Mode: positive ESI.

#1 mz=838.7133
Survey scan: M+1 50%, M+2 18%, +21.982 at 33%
67.0552 <54>[C5H7+] 69.0708 <35> 79.0551 <43>[C6H7+] 81.0707 <38> 82.0659 <160>[C5H8N+] 83.0863 <25> 93.0708 <31> 95.0863 <34> 96.0814 <37> 252.2688 <71> 264.2688 <999> 282.2794 <69> 292.2996 <21> 301.7926 <21> 640.6383 <59> 658.6503 <94> 820.7041 <29>
[M+H]+ of HexCer 18:1;O2/26:1, C50H95NO8 (rule-based lipid annotation). Retention time: 7.8 min. CE 40.

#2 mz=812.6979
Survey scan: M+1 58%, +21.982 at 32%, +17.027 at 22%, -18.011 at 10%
57.0708 <28> 67.0551 <43>[C5H7+] 69.0707 <23> 79.0551 <40>[C6H7+] 81.0707 <43>[C6H9+] 82.0660 <176>[C5H8N+] 93.0706 <34> 95.0863 <28> 96.0815 <41>[C6H10N+] 252.2690 <67> 264.2689 <999> 282.2795 <71> 614.6250 <59> 632.6356 <107> 794.6871 <31>
Level 3: HexCer 18:1;O2/24:0 | C48H93NO8 | [M+H]+. Retention time: 7.8 min. CE 40.

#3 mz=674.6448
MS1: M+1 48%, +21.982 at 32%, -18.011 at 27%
55.0551 <88>[C4H7+] 56.0504 <93>[C3H6N+] 67.0552 <115>[C5H7+] 69.0709 <56>[C5H9+] 79.0550 <78>[C6H7+] 81.0707 <87>[C6H9+] 82.0659 <358>[C5H8N+] 93.0705 <70>[C7H9+] 95.0861 <87>[C7H11+] 96.0815 <71>[C6H10N+] 250.2530 <70> 252.2690 <70> 262.2533 <945> 264.2689 <999> 280.2636 <93> 282.2793 <124> 638.6218 <41> 656.6342 <151>
Level 3: Cer 44:3;O2 | C44H83NO3 | [M+H]+. Retention time: 7.8 min. CE 40.

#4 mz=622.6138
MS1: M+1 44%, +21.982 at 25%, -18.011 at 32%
55.0551 <31> 56.0504 <48>[C3H6N+] 57.0709 <27> 67.0551 <56>[C5H7+] 69.0707 <29> 79.0550 <44>[C6H7+] 81.0707 <50>[C6H9+] 82.0659 <204>[C5H8N+] 93.0706 <36> 95.0863 <32> 96.0816 <50>[C6H10N+] 107.0860 <20> 236.2376 <155> 252.2691 <78> 264.2689 <999> 282.2792 <91> 586.5930 <30> 604.6036 <123>
ceramide; Cer 18:1;O2/22:0; C40H79NO3; [M+H]+. Retention time: 7.8 min. CE 40.

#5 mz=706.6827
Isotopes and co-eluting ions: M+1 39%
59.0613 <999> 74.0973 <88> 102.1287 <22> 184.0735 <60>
Not annotated. Retention time: 7.8 min. CE 40.

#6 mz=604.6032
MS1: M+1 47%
55.0551 <31> 56.0504 <47>[C3H6N+] 57.0708 <35> 67.0551 <51>[C5H7+] 69.0708 <30> 79.0551 <44>[C6H7+] 81.0707 <45>[C6H9+] 82.0659 <226>[C5H8N+] 93.0706 <37> 95.0863 <45>[C7H11+] 96.0815 <50>[C6H10N+] 236.2375 <228> 252.2689 <85> 254.2487 <25> 264.2688 <999> 282.2793 <104> 586.5918 <26> 604.6064 <83>[C40H78NO2+ precursor]
Head-group and chain ions give ceramide: Cer 18:1;O2/22:0, C40H79NO3, [M+H-H2O]+. Retention time: 7.8 min. CE 40.

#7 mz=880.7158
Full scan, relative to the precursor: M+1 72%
71.0738 <39> 86.0972 <297>[C5H12N+] 98.9848 <26> 104.1074 <25> 125.0002 <196>[C2H6O4P+] 184.0737 <999>[C5H15NO4P+] 880.7129 <22>[C52H99NO7P+ precursor]
ether phosphatidylcholine; PC O-44:4; C52H98NO7P; [M+H]+. Retention time: 7.8 min. CE 40.

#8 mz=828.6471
60.0817 <66>[C3H10N+] 67.0551 <38> 69.0707 <41>[C5H9+] 71.0738 <35> 81.0707 <39> 83.0863 <33> 86.0972 <309>[C5H12N+] 95.0861 <35> 98.9848 <35> 125.0002 <216>[C2H6O4P+] 184.0736 <999>[C5H15NO4P+] 687.6305 <109>
The ion is C47H91NO8P+. Likely class: Glycerophospholipids. Retention time: 7.9 min. CE 40.

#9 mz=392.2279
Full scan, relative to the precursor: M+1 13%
69.0344 <114>[C4H5O+] 113.0602 <999>[C6H9O2+] 149.0238 <27> 150.0268 <26> 301.8028 <34>
Likely formula C18H30O8 ([M+NH4]+, ion C18H34NO8+). Retention time: 7.9 min. CE 40.
Ranked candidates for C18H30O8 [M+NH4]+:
  53% C=C(C)C(=O)OCCOCCOCCOCCOCCOC(=O)C(=C)C
  47% none of these

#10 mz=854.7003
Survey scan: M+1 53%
60.0817 <55>[C3H10N+] 71.0738 <34> 86.0972 <291>[C5H12N+] 98.9849 <28> 104.1076 <20> 125.0002 <190>[C2H6O4P+] 184.0736 <999>[C5H15NO4P+] 713.6418 <29>
Lipid: PC O-42:3 (C50H96NO7P, [M+H]+). Retention time: 7.9 min. CE 40.

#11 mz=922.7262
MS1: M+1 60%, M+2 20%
71.0737 <34> 86.0972 <285>[C5H12N+] 98.9847 <36> 104.1076 <20> 125.0002 <206>[C2H6O4P+] 184.0737 <999>[C5H15NO4P+] 922.7233 <30>[C54H101NO8P+ precursor]
phosphatidylcholine; PC 46:4; C54H100NO8P; [M+H]+. Retention time: 7.9 min. CE 40.

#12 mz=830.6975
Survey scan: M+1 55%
60.0817 <62>[C3H10N+] 71.0738 <27> 86.0972 <270>[C5H12N+] 98.9848 <27> 104.1076 <23> 125.0002 <191>[C2H6O4P+] 184.0736 <999>[C5H15NO4P+] 185.0769 <39>
[M+H]+ of PC O-40:1, C48H96NO7P (rule-based lipid annotation). Retention time: 7.9 min. CE 40.

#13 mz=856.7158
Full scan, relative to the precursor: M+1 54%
60.0817 <62>[C3H10N+] 71.0738 <32> 86.0972 <278>[C5H12N+] 98.9848 <32> 104.1075 <22> 125.0002 <194>[C2H6O4P+] 184.0736 <999>[C5H15NO4P+]
Lipid: PC O-42:2 (C50H98NO7P, [M+H]+). Retention time: 7.9 min. CE 40.

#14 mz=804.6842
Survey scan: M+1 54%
60.0817 <58>[C3H10N+] 71.0739 <29> 86.0972 <266>[C5H12N+] 98.9848 <25> 104.1076 <22> 125.0002 <182>[C2H6O4P+] 184.0736 <999>[C5H15NO4P+]
ether phosphatidylcholine; PC O-38:0; C46H94NO7P; [M+H]+. Sum composition; the individual chains are not resolved. Retention time: 8.0 min. CE 40.

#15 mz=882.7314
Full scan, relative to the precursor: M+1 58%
71.0738 <30> 86.0972 <271>[C5H12N+] 98.9850 <30> 104.1078 <21> 125.0003 <203>[C2H6O4P+] 184.0738 <999>[C5H15NO4P+] 185.0771 <23>
[M+H]+ of PC O-44:3, C52H100NO7P (rule-based lipid annotation). Retention time: 8.0 min. CE 40.

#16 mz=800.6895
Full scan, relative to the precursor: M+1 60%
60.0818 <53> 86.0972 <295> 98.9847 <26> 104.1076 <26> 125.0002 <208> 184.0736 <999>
Not annotated. Retention time: 8.0 min. CE 40.

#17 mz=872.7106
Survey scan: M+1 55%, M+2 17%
71.0738 <30> 86.0972 <281>[C5H12N+] 98.9849 <29> 125.0002 <197>[C2H6O4P+] 184.0736 <999>[C5H15NO4P+] 872.7131 <21>[C50H99NO8P+ precursor]
phosphatidylcholine; PC 42:1; C50H98NO8P; [M+H]+. Retention time: 8.1 min. CE 40.

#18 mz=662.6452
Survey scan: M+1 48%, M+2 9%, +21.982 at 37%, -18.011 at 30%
55.0552 <46>[C4H7+] 56.0504 <50>[C3H6N+] 57.0709 <45>[C4H9+] 67.0552 <67>[C5H7+] 69.0709 <51>[C5H9+] 79.0551 <56>[C6H7+] 81.0707 <52>[C6H9+] 82.0659 <202>[C5H8N+] 95.0863 <49>[C7H11+] 96.0815 <57>[C6H10N+] 250.2537 <117>[C17H32N+] 252.2686 <83> 264.2690 <999> 278.2851 <67>[C19H36N+] 282.2794 <102> 301.7894 <37> 626.6289 <40>[C43H80NO+ loss of 2 H2O] 644.6371 <109>[C43H82NO2+ loss of H2O]
[M+H]+ of Cer 18:1;O2/25:1, C43H83NO3 (rule-based lipid annotation). Retention time: 8.1 min. CE 40.

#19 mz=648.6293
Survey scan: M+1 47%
55.0551 <47>[C4H7+] 56.0504 <91>[C3H6N+] 57.0708 <33> 67.0551 <61>[C5H7+] 69.0707 <46>[C5H9+] 79.0550 <58>[C6H7+] 81.0707 <58>[C6H9+] 82.0659 <202>[C5H8N+] 93.0706 <40>[C7H9+] 95.0862 <46>[C7H11+] 96.0815 <47>[C6H10N+] 252.2688 <164> 264.2687 <999> 282.2794 <94> 384.3844 <32> 618.6191 <50> 630.6194 <120> 648.6312 <47>[C42H82NO3+ precursor]
Lipid: Cer 18:1;O2/24:1 (C42H81NO3, [M+H]+). Retention time: 8.1 min. CE 40.

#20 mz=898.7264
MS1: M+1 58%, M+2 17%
71.0738 <31> 86.0972 <284>[C5H12N+] 98.9848 <34> 125.0001 <192>[C2H6O4P+] 184.0735 <999>[C5H15NO4P+] 898.7266 <22>[C52H101NO8P+ precursor]
PC 44:2, C52H100NO8P, [M+H]+; phosphatidylcholine by its class-specific fragments. Retention time: 8.1 min. CE 40.

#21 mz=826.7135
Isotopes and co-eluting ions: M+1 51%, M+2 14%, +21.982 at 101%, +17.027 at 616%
67.0550 <45>[C5H7+] 69.0708 <29> 79.0551 <33> 81.0705 <35> 82.0659 <166>[C5H8N+] 86.0972 <32> 93.0706 <32> 95.0863 <31> 96.0815 <32> 184.0732 <90> 252.2688 <83> 264.2689 <999> 278.2840 <33> 282.2791 <73> 301.7848 <28> 628.6393 <56> 646.6510 <110> 808.6961 <32>
hexosylceramide; HexCer 18:1;O2/25:0; C49H95NO8; [M+H]+. Retention time: 8.1 min. CE 40.

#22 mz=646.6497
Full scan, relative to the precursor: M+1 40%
55.0551 <187>[C4H7+] 57.0708 <116>[C4H9+] 67.0552 <120>[C5H7+] 69.0708 <250>[C5H9+] 81.0708 <132>[C6H9+] 82.0660 <154>[C5H8N+] 83.0863 <88>[C6H11+] 93.0711 <74>[C7H9+] 95.0864 <154>[C7H11+] 97.1019 <74>[C7H13+] 252.2677 <72> 264.2687 <579> 265.2724 <99> 266.2847 <999> 284.2953 <146> 301.8025 <144> 628.6406 <269> 646.6539 <224>[C43H84NO2+ precursor]
[M+H-H2O]+ of Cer 18:1;O2/25:0, C43H85NO3 (rule-based lipid annotation). Retention time: 8.1 min. CE 40.

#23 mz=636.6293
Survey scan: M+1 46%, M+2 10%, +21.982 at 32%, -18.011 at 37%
55.0551 <32> 56.0504 <50>[C3H6N+] 57.0708 <31> 67.0551 <60>[C5H7+] 69.0708 <35> 79.0550 <49>[C6H7+] 81.0707 <49>[C6H9+] 82.0660 <210>[C5H8N+] 93.0706 <38> 95.0862 <37> 96.0815 <50>[C6H10N+] 250.2533 <258> 252.2687 <74> 264.2688 <999> 268.2639 <30> 282.2795 <100> 600.6115 <41>[C41H78NO+ loss of 2 H2O] 618.6198 <120>
[M+H]+ of Cer 18:1;O2/23:0, C41H81NO3 (rule-based lipid annotation). Double-bond positions are not determined. Retention time: 8.1 min. CE 40.

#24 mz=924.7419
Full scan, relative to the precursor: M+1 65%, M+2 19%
71.0739 <35> 86.0972 <302>[C5H12N+] 98.9849 <37> 104.1077 <20> 125.0003 <202>[C2H6O4P+] 184.0737 <999>[C5H15NO4P+] 924.7440 <31>[C54H103NO8P+ precursor]
phosphatidylcholine; PC 46:3; C54H102NO8P; [M+H]+. Only the total of carbons and double bonds is known. Retention time: 8.2 min. CE 40.

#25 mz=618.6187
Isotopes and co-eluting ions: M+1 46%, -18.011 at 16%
55.0552 <43>[C4H7+] 56.0504 <102>[C3H6N+] 57.0708 <48>[C4H9+] 67.0551 <74>[C5H7+] 69.0708 <36> 79.0551 <47>[C6H7+] 81.0708 <53>[C6H9+] 82.0660 <248>[C5H8N+] 93.0706 <37> 95.0862 <50>[C7H11+] 96.0814 <52>[C6H10N+] 236.2368 <39> 250.2532 <429> 252.2689 <143> 264.2689 <999> 268.2634 <46> 282.2793 <103> 618.6211 <109>[C41H80NO2+ precursor]
Level 3: Cer 41:1;O2 | C41H81NO3 | [M+H-H2O]+. Retention time: 8.2 min. CE 40.

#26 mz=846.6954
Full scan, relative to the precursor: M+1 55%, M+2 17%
60.0817 <57>[C3H10N+] 71.0738 <30> 86.0972 <269>[C5H12N+] 98.9848 <24> 125.0002 <185>[C2H6O4P+] 184.0737 <999>[C5H15NO4P+] 185.0771 <21>
PC 40:0, C48H96NO8P, [M+H]+; phosphatidylcholine by its class-specific fragments. Retention time: 8.2 min. CE 40.

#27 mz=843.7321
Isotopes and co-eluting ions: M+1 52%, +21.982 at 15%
60.0817 <56>[C3H10N+] 71.0738 <25> 86.0972 <254>[C5H12N+] 98.9848 <22> 104.1076 <21> 125.0002 <191>[C2H6O4P+] 184.0736 <999>[C5H15NO4P+]
Level 3: SM 44:1;O2 | C49H99N2O6P | [M+H]+. Retention time: 8.2 min. CE 40.

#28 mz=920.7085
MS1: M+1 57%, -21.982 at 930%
67.0552 <208>[C5H7+] 69.0707 <223>[C5H9+] 71.0738 <186> 79.0553 <83>[C6H7+] 81.0707 <191>[C6H9+] 83.0864 <152>[C6H11+] 86.0972 <808>[C5H12N+] 93.0709 <73>[C7H9+] 95.0863 <172>[C7H11+] 97.1021 <85>[C7H13+] 109.1020 <58>[C8H13+] 135.1176 <53>[C10H15+] 146.9820 <999>[C2H5NaO4P+] 301.7876 <67> 715.6630 <102> 737.6436 <591> 861.6384 <464>[C49H91NaO8P+ loss of C3H9N] 920.7095 <511>[C52H100NNaO8P+ precursor]
Likely formula C52H100NO8P ([M+Na]+, ion C52H100NNaO8P+). Likely class: Glycerophospholipids. Retention time: 8.2 min. CE 40.

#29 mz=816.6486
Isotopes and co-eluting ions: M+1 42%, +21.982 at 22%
57.0708 <359>[C4H9+] 67.0554 <255>[C5H7+] 69.0709 <242>[C5H9+] 71.0868 <248>[C5H11+] 79.0552 <194>[C6H7+] 81.0709 <301>[C6H9+] 83.0864 <188>[C6H11+] 86.0973 <360>[C5H12N+] 93.0705 <158>[C7H9+] 95.0866 <240>[C7H11+] 109.1020 <166>[C8H13+] 121.1020 <191>[C9H13+] 125.0005 <188>[C2H6O4P+] 184.0739 <999>[C5H15NO4P+] 185.0779 <168> 301.7987 <221> 439.4167 <156>[C28H55O3+] 675.6285 <915>
The ion is C46H91NO8P+. Likely class: Glycerophospholipids. Retention time: 8.2 min. CE 40.

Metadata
Organism: Homo sapiens; Rickettsia parkeri
Instrument: Thermo Q Exactive HF hybrid Orbitrap
Run details: time: 4 days; treatment: Rickettsia parkeri infection; material: A549 cells; strain: A549
Project: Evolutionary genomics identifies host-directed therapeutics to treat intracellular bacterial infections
